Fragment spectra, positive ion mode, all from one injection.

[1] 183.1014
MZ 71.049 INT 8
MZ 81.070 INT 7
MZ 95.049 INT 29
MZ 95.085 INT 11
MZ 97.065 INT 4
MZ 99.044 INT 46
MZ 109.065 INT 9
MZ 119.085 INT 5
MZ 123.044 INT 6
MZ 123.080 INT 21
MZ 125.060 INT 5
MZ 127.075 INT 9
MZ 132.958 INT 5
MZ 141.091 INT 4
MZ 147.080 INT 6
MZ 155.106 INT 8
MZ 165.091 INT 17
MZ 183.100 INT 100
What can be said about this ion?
No annotation. It comes off at 43 s.

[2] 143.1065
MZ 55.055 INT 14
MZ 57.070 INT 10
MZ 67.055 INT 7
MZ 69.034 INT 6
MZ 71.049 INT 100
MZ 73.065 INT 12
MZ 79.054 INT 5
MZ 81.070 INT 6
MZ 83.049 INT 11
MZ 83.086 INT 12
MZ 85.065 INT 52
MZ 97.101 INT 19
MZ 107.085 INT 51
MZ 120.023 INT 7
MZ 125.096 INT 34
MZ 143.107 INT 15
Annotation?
C8H15O2+; most likely C8H14O2 as [M+H]+. No structure assigned. Estimated probability 0.89. It comes off at 45 s.
Peaks: m/z 143.107 C8H15O2+ (precursor); m/z 125.096 C8H13O+; m/z 107.085 C8H11+; m/z 97.101 C7H13+; m/z 85.065 C5H9O+; m/z 83.086 C6H11+; m/z 83.049 C5H7O+; m/z 81.070 C6H9+; m/z 79.054 C6H7+; m/z 73.065 C4H9O+; m/z 71.049 C4H7O+; m/z 69.034 C4H5O+; m/z 67.055 C5H7+; m/z 57.070 C4H9+; m/z 55.055 C4H7+

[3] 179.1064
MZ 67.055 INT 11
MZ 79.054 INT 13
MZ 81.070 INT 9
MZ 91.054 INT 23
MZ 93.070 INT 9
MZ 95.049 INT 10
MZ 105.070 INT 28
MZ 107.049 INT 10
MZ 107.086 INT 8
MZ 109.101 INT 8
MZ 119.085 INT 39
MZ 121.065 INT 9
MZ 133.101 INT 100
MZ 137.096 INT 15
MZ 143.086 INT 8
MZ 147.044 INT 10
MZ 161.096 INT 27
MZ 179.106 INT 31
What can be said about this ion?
C11H15O2+; most likely C11H14O2 as [M+H]+. No structure assigned. Estimated probability 0.75. It comes off at 45 s.
Peaks: m/z 179.106 C11H15O2+ (precursor); m/z 161.096 C11H13O+; m/z 143.086 C11H11+; m/z 137.096 C9H13O+; m/z 133.101 C10H13+; m/z 121.065 C8H9O+; m/z 119.085 C9H11+; m/z 109.101 C8H13+; m/z 107.086 C8H11+; m/z 107.049 C7H7O+; m/z 105.070 C8H9+; m/z 95.049 C6H7O+; m/z 93.070 C7H9+; m/z 91.054 C7H7+; m/z 81.070 C6H9+; m/z 79.054 C6H7+; m/z 67.055 C5H7+
Candidates, with the chance of each: Loliolide, CC1(C)CC(O)CC2(C)OC(=O)C=C12 as [M+H-H2O]+ 19%; 4a,7-dimethyl-6,8a-dihydro-5H-chromen-2-one, CC1=CC2OC(=O)C=CC2(C)CC1 as [M+H]+ 4%; other 77%

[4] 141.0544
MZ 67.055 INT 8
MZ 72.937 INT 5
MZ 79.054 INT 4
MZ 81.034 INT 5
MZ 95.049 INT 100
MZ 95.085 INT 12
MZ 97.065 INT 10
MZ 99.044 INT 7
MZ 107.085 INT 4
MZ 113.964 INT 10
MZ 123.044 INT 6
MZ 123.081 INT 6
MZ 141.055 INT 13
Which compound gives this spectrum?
Composition C7H9O3+; not identified further. Estimated probability 1.00. It comes off at 45 s.
Peaks: m/z 141.055 C7H9O3+ (precursor); m/z 123.044 C7H7O2+; m/z 99.044 C5H7O2+; m/z 97.065 C6H9O+; m/z 95.049 C6H7O+; m/z 81.034 C5H5O+; m/z 79.054 C6H7+; m/z 67.055 C5H7+

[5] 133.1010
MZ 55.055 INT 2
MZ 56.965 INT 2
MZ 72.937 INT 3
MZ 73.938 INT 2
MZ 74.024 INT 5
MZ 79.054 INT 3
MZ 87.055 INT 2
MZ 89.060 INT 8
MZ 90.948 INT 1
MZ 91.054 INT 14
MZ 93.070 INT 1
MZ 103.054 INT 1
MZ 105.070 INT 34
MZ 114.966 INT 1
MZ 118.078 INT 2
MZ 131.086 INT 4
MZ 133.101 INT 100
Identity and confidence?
Composition C10H13+; not identified further. Estimated probability 1.00. It comes off at 47 s.
Peaks: m/z 133.101 C10H13+ (precursor); m/z 105.070 C8H9+; m/z 103.054 C8H7+; m/z 93.070 C7H9+; m/z 91.054 C7H7+; m/z 79.054 C6H7+; m/z 55.055 C4H7+

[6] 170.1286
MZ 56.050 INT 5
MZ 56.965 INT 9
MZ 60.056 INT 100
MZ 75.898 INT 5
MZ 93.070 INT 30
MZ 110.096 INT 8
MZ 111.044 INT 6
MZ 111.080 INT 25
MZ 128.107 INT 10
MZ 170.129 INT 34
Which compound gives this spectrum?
Composition C8H16N3O+; not identified further. Estimated probability 0.99. It comes off at 49 s.
Peaks: m/z 170.129 C8H16N3O+ (precursor); m/z 128.107 C7H14NO+; m/z 111.080 C7H11O+; m/z 110.096 C7H12N+; m/z 93.070 C7H9+; m/z 56.050 C3H6N+

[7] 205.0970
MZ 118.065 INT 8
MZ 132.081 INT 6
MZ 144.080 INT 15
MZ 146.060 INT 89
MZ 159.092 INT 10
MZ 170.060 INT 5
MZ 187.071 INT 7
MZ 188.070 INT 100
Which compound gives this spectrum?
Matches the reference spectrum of Tryptophan. Formula C11H12N2O2, ion [M+H]+, structure c12ccccc1c(CC(N)C(=O)O)c[nH]2. Ambiguous: O=C(O)CNCc1c[nH]c2ccccc12 fits too. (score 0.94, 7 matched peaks). It comes off at 52 s.
Peaks: m/z 188.070 C11H10NO2+; m/z 170.060 C11H8NO+; m/z 159.092 C10H11N2+; m/z 146.060 C9H8NO+; m/z 144.080 C10H10N+; m/z 132.081 C9H10N+; m/z 118.065 C8H8N+

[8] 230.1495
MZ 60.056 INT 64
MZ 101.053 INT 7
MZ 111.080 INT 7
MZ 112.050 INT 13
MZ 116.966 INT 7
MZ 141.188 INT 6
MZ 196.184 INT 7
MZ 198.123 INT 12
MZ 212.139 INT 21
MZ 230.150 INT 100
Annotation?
C10H20N3O3+; most likely C10H19N3O3 as [M+H]+. No structure assigned. Estimated probability 0.83. It comes off at 52 s.
Peaks: m/z 230.150 C10H20N3O3+ (precursor); m/z 212.139 C10H18N3O2+; m/z 198.123 C9H16N3O2+; m/z 112.050 C4H6N3O+; m/z 111.080 C7H11O+

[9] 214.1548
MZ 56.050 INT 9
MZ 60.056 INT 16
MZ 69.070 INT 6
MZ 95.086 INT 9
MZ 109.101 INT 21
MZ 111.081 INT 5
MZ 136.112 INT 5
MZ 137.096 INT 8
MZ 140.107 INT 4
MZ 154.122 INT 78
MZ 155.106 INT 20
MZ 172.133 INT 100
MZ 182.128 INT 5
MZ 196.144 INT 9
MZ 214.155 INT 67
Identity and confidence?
Composition C10H20N3O2+; not identified further. Estimated probability 1.00. It comes off at 53 s.
Peaks: m/z 214.155 C10H20N3O2+ (precursor); m/z 196.144 C10H18N3O+; m/z 182.128 C9H16N3O+; m/z 172.133 C9H18NO2+; m/z 155.106 C9H15O2+; m/z 154.122 C9H16NO+; m/z 140.107 C8H14NO+; m/z 137.096 C9H13O+; m/z 136.112 C9H14N+; m/z 111.081 C7H11O+; m/z 109.101 C8H13+; m/z 95.086 C7H11+; m/z 69.070 C5H9+; m/z 56.050 C3H6N+

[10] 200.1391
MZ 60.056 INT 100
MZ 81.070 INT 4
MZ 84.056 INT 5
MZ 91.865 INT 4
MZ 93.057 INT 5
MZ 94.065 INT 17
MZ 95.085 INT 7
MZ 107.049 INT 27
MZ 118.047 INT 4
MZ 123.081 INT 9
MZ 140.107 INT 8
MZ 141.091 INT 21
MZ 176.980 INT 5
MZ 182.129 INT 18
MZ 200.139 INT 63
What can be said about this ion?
C9H18N3O2+; most likely C9H17N3O2 as [M+H]+. No structure assigned. Estimated probability 0.74. It comes off at 54 s.
Peaks: m/z 200.139 C9H18N3O2+ (precursor); m/z 182.129 C9H16N3O+; m/z 141.091 C8H13O2+; m/z 140.107 C8H14NO+; m/z 123.081 C8H11O+; m/z 107.049 C7H7O+; m/z 95.085 C7H11+; m/z 94.065 C6H8N+; m/z 84.056 C3H6N3+; m/z 81.070 C6H9+

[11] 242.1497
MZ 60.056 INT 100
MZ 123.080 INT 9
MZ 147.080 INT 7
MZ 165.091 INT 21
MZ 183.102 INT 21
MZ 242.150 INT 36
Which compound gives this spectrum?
C11H20N3O3+; most likely C11H19N3O3 as [M+H]+. No structure assigned. Estimated probability 0.75. It comes off at 56 s.
Peaks: m/z 242.150 C11H20N3O3+ (precursor); m/z 183.102 C10H15O3+; m/z 165.091 C10H13O2+; m/z 147.080 C10H11O+; m/z 123.080 C8H11O+

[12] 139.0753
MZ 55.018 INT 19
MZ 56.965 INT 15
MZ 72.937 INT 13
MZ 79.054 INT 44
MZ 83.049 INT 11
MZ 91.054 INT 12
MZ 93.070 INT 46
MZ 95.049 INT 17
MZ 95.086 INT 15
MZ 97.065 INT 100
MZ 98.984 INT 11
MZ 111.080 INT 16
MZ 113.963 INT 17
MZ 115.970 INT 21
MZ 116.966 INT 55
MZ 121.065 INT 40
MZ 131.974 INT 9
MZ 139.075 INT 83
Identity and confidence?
Composition C8H11O2+; not identified further. Estimated probability 0.98. It comes off at 56 s.
Peaks: m/z 139.075 C8H11O2+ (precursor); m/z 121.065 C8H9O+; m/z 111.080 C7H11O+; m/z 97.065 C6H9O+; m/z 95.086 C7H11+; m/z 95.049 C6H7O+; m/z 93.070 C7H9+; m/z 91.054 C7H7+; m/z 83.049 C5H7O+; m/z 79.054 C6H7+; m/z 55.018 C3H3O+

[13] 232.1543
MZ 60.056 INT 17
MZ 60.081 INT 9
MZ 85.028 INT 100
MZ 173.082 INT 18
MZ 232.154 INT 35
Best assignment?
Level 3: CAR 4:0 | C11H21NO4 | [M+H]+. It comes off at 57 s.
Peaks: m/z 232.154 C11H22NO4+ (precursor); m/z 173.082 C8H13O4+; m/z 85.028 C4H5O2+; m/z 60.081 C3H10N+

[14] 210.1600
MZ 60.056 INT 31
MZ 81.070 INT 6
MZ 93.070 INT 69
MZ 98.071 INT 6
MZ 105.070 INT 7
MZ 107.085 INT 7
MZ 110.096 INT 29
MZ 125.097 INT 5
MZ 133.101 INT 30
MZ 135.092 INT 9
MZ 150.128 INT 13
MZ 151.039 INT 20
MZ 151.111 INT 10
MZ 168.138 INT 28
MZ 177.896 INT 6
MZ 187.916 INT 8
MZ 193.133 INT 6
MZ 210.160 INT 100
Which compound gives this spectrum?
Composition C11H20N3O+; not identified further. Estimated probability 0.95. It comes off at 57 s.
Peaks: m/z 210.160 C11H20N3O+ (precursor); m/z 193.133 C11H17N2O+; m/z 168.138 C10H18NO+; m/z 151.111 C10H15O+; m/z 150.128 C10H16N+; m/z 135.092 C8H11N2+; m/z 133.101 C10H13+; m/z 125.097 C8H13O+; m/z 110.096 C7H12N+; m/z 107.085 C8H11+; m/z 105.070 C8H9+; m/z 98.071 C4H8N3+; m/z 93.070 C7H9+; m/z 81.070 C6H9+

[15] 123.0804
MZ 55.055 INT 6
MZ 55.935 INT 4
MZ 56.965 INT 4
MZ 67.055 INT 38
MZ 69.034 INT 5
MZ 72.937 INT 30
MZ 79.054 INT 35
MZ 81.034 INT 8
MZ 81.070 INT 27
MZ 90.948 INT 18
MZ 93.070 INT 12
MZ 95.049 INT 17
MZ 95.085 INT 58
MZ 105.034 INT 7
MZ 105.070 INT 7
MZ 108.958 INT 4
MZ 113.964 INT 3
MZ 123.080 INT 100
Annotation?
Composition C8H11O+; not identified further. Estimated probability 1.00. It comes off at 57 s.
Peaks: m/z 123.080 C8H11O+ (precursor); m/z 105.070 C8H9+; m/z 95.085 C7H11+; m/z 95.049 C6H7O+; m/z 93.070 C7H9+; m/z 81.070 C6H9+; m/z 81.034 C5H5O+; m/z 79.054 C6H7+; m/z 69.034 C4H5O+; m/z 67.055 C5H7+; m/z 55.055 C4H7+

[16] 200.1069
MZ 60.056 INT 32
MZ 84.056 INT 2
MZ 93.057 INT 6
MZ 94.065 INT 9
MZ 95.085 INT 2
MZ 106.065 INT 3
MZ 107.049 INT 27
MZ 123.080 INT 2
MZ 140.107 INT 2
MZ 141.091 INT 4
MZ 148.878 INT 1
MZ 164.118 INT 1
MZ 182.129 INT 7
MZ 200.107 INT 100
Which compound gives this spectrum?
C13H14NO+; most likely C13H13NO as [M+H]+. No structure assigned. Estimated probability 0.99. It comes off at 58 s.
Peaks: m/z 200.107 C13H14NO+ (precursor); m/z 123.080 C8H11O+; m/z 107.049 C7H7O+; m/z 106.065 C7H8N+; m/z 95.085 C7H11+; m/z 94.065 C6H8N+; m/z 93.057 C6H7N+•
Candidates for C13H13NO [M+H]+, with the chance of each: 4-(2-pyridin-2-ylethyl)phenol, Oc1ccc(CCc2ccccn2)cc1 18%; other 82%

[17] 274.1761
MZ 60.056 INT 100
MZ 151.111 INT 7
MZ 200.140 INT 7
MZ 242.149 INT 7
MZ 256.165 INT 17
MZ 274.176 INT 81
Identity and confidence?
Ion formula probably C12H24N3O4+. Estimated probability 0.62. It comes off at 59 s.
Peaks: m/z 274.176 C12H24N3O4+ (precursor); m/z 256.165 C12H22N3O3+; m/z 242.149 C11H20N3O3+; m/z 200.140 C9H18N3O2+; m/z 151.111 C10H15O+
Candidates for C12H23N3O4 [M+H]+, with the chance of each: 3-[1-(diaminomethylideneamino)ethyl]nonanedioic acid, CC(N=C(N)N)C(CCCCCC(=O)O)CC(=O)O 14%; other 86%

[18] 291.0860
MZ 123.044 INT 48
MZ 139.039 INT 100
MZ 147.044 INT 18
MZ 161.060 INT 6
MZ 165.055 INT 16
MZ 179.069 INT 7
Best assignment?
Neutral formula C15H14O6 ([M+H]+); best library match epicatechin, SMILES Oc1cc(O)c2c(c1)OC(c1ccc(O)c(O)c1)C(O)C2. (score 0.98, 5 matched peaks). It comes off at 59 s.
Peaks: m/z 165.055 C9H9O3+; m/z 161.060 C10H9O2+; m/z 147.044 C9H7O2+; m/z 139.039 C7H7O3+; m/z 123.044 C7H7O2+

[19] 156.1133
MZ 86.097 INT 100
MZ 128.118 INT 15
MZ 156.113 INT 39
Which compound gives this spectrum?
C7H14N3O+; most likely C7H13N3O as [M+H]+. No structure assigned. Estimated probability 0.98. It comes off at 60 s.
Peaks: m/z 156.113 C7H14N3O+ (precursor); m/z 128.118 C6H14N3+; m/z 86.097 C5H12N+
Candidates for C7H13N3O [M+H]+, with the chance of each: 2-amino-4-butyl-1,4-dihydroimidazol-5-one, CCCCC1N=C(N)NC1=O 15%; 2-amino-4,4-diethyl-1H-imidazol-5-one, CCC1(CC)N=C(N)NC1=O 10%; 2-amino-4-(2-methylpropyl)-1,4-dihydroimidazol-5-one, CC(C)CC1N=C(N)NC1=O 5%; other 70%

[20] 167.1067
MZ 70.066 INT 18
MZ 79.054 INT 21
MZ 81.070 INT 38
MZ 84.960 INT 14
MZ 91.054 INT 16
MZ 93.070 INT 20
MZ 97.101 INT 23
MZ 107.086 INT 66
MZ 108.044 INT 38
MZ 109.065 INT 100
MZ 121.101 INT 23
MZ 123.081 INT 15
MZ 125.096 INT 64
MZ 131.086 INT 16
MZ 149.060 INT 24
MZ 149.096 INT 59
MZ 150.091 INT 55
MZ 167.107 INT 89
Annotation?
Level 4: C10H15O2+. It comes off at 61 s.
Peaks: m/z 167.107 C10H15O2+ (precursor); m/z 149.096 C10H13O+; m/z 131.086 C10H11+; m/z 125.096 C8H13O+; m/z 123.081 C8H11O+; m/z 121.101 C9H13+; m/z 109.065 C7H9O+; m/z 107.086 C8H11+; m/z 97.101 C7H13+; m/z 93.070 C7H9+; m/z 91.054 C7H7+; m/z 81.070 C6H9+; m/z 79.054 C6H7+

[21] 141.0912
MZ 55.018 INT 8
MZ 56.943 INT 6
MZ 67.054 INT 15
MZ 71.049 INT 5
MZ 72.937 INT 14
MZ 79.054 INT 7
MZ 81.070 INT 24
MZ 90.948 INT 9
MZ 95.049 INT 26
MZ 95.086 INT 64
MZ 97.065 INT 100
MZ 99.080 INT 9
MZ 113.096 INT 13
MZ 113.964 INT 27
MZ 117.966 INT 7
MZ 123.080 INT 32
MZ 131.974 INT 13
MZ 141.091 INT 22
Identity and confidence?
Composition C8H13O2+; not identified further. Estimated probability 1.00. It comes off at 63 s.
Peaks: m/z 141.091 C8H13O2+ (precursor); m/z 123.080 C8H11O+; m/z 113.096 C7H13O+; m/z 99.080 C6H11O+; m/z 97.065 C6H9O+; m/z 95.086 C7H11+; m/z 95.049 C6H7O+; m/z 81.070 C6H9+; m/z 79.054 C6H7+; m/z 71.049 C4H7O+; m/z 67.054 C5H7+; m/z 55.018 C3H3O+

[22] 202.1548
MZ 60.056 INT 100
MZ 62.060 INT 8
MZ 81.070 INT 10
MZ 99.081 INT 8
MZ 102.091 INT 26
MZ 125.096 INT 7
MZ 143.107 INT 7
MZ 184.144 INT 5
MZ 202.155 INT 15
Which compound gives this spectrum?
C9H20N3O2+; most likely C9H19N3O2 as [M+H]+. No structure assigned. Estimated probability 0.86. It comes off at 63 s.
Peaks: m/z 202.155 C9H20N3O2+ (precursor); m/z 184.144 C9H18N3O+; m/z 143.107 C8H15O2+; m/z 125.096 C8H13O+; m/z 102.091 C5H12NO+; m/z 99.081 C6H11O+; m/z 81.070 C6H9+

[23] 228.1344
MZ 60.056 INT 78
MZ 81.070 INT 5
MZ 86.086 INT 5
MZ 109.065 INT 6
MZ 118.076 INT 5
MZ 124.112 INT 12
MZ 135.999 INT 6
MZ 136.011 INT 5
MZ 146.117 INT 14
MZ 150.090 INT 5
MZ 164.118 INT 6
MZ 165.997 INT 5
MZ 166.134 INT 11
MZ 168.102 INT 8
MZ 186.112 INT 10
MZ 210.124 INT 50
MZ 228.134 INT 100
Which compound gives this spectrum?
Composition C10H18N3O3+; not identified further. Estimated probability 0.99. It comes off at 64 s.
Peaks: m/z 228.134 C10H18N3O3+ (precursor); m/z 210.124 C10H16N3O2+; m/z 186.112 C9H16NO3+; m/z 168.102 C9H14NO2+; m/z 166.134 C9H16N3+; m/z 164.118 C9H14N3+; m/z 146.117 C7H16NO2+; m/z 124.112 C8H14N+; m/z 109.065 C7H9O+; m/z 81.070 C6H9+

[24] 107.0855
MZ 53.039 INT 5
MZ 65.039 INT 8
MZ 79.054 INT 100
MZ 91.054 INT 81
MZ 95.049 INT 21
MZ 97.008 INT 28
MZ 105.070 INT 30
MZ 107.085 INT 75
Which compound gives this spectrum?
Composition C8H11+; not identified further. Estimated probability 1.00. It comes off at 66 s.
Peaks: m/z 107.085 C8H11+ (precursor); m/z 91.054 C7H7+; m/z 79.054 C6H7+; m/z 65.039 C5H5+; m/z 53.039 C4H5+
Candidates for C8H12O [M+H-H2O]+, with the chance of each: 2,5-dimethylcyclohexa-2,4-dien-1-ol, CC1=CC=C(C)C(O)C1 7%; 1,5-dimethylcyclohexa-2,4-dien-1-ol, CC1=CC=CC(C)(O)C1 6%; 1,4-dimethylcyclohexa-2,4-dien-1-ol, CC1=CCC(C)(O)C=C1 5%; other 82%

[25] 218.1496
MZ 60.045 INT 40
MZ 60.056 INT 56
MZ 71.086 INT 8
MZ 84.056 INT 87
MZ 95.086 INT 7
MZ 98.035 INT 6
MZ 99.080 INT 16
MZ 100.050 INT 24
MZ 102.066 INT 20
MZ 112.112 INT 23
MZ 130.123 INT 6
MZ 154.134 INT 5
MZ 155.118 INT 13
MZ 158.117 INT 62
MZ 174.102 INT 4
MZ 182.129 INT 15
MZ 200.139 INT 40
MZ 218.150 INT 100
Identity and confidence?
Composition C9H20N3O3+; not identified further. Class: Carboxylic acids and derivatives. Estimated probability 1.00. It comes off at 66 s.
Peaks: m/z 218.150 C9H20N3O3+ (precursor); m/z 200.139 C9H18N3O2+; m/z 182.129 C9H16N3O+; m/z 158.117 C8H16NO2+; m/z 155.118 C8H15N2O+; m/z 154.134 C8H16N3+; m/z 130.123 C7H16NO+; m/z 112.112 C7H14N+; m/z 102.066 C3H8N3O+; m/z 100.050 C3H6N3O+; m/z 99.080 C6H11O+; m/z 98.035 C3H4N3O+; m/z 95.086 C7H11+; m/z 84.056 C3H6N3+; m/z 71.086 C5H11+; m/z 60.045 C2H6NO+

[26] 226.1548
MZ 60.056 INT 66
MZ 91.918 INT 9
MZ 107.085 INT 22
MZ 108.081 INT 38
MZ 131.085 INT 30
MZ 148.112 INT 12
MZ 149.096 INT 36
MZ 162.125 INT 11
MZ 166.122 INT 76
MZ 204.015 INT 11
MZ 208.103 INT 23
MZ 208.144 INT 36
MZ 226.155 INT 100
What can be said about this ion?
C11H20N3O2+; most likely C11H19N3O2 as [M+H]+. No structure assigned. Estimated probability 0.84. It comes off at 68 s.
Peaks: m/z 226.155 C11H20N3O2+ (precursor); m/z 208.144 C11H18N3O+; m/z 166.122 C10H16NO+; m/z 149.096 C10H13O+; m/z 148.112 C10H14N+; m/z 131.085 C10H11+; m/z 108.081 C7H10N+; m/z 107.085 C8H11+

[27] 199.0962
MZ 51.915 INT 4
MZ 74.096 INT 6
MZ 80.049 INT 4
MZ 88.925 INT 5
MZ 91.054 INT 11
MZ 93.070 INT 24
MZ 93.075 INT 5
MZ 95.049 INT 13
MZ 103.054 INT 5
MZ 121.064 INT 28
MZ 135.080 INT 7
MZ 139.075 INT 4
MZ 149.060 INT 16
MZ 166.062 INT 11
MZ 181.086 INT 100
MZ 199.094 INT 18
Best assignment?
C10H15O4+; most likely C10H14O4 as [M+H]+. No structure assigned. Estimated probability 0.99. It comes off at 69 s.
Peaks: m/z 199.094 C10H15O4+ (precursor); m/z 181.086 C10H13O3+; m/z 166.062 C9H10O3+•; m/z 149.060 C9H9O2+; m/z 139.075 C8H11O2+; m/z 135.080 C9H11O+; m/z 121.064 C8H9O+; m/z 103.054 C8H7+; m/z 95.049 C6H7O+; m/z 93.070 C7H9+; m/z 91.054 C7H7+

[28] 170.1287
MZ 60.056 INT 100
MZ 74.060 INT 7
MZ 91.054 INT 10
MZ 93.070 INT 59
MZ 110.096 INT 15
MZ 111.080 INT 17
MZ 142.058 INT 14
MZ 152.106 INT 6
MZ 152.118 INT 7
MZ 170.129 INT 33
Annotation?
Composition C8H16N3O+; not identified further. Estimated probability 0.99. It comes off at 72 s.
Peaks: m/z 170.129 C8H16N3O+ (precursor); m/z 152.118 C8H14N3+; m/z 111.080 C7H11O+; m/z 110.096 C7H12N+; m/z 93.070 C7H9+; m/z 91.054 C7H7+; m/z 74.060 C3H8NO+

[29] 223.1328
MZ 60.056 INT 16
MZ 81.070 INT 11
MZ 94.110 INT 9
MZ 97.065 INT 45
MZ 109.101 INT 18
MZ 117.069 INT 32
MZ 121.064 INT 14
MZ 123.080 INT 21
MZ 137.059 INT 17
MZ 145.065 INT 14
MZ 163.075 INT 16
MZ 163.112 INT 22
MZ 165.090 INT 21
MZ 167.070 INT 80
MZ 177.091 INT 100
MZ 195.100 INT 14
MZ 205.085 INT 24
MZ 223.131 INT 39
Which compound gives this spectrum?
Composition C13H19O3+; not identified further. Estimated probability 0.97. It comes off at 74 s.
Peaks: m/z 223.131 C13H19O3+ (precursor); m/z 177.091 C11H13O2+; m/z 167.070 C9H11O3+; m/z 165.090 C10H13O2+; m/z 163.112 C11H15O+; m/z 163.075 C10H11O2+; m/z 145.065 C10H9O+; m/z 137.059 C8H9O2+; m/z 123.080 C8H11O+; m/z 121.064 C8H9O+; m/z 117.069 C9H9+; m/z 109.101 C8H13+; m/z 97.065 C6H9O+; m/z 81.070 C6H9+

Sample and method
Source given for the study: environmental samples
Acquired on: Q Exactive
Study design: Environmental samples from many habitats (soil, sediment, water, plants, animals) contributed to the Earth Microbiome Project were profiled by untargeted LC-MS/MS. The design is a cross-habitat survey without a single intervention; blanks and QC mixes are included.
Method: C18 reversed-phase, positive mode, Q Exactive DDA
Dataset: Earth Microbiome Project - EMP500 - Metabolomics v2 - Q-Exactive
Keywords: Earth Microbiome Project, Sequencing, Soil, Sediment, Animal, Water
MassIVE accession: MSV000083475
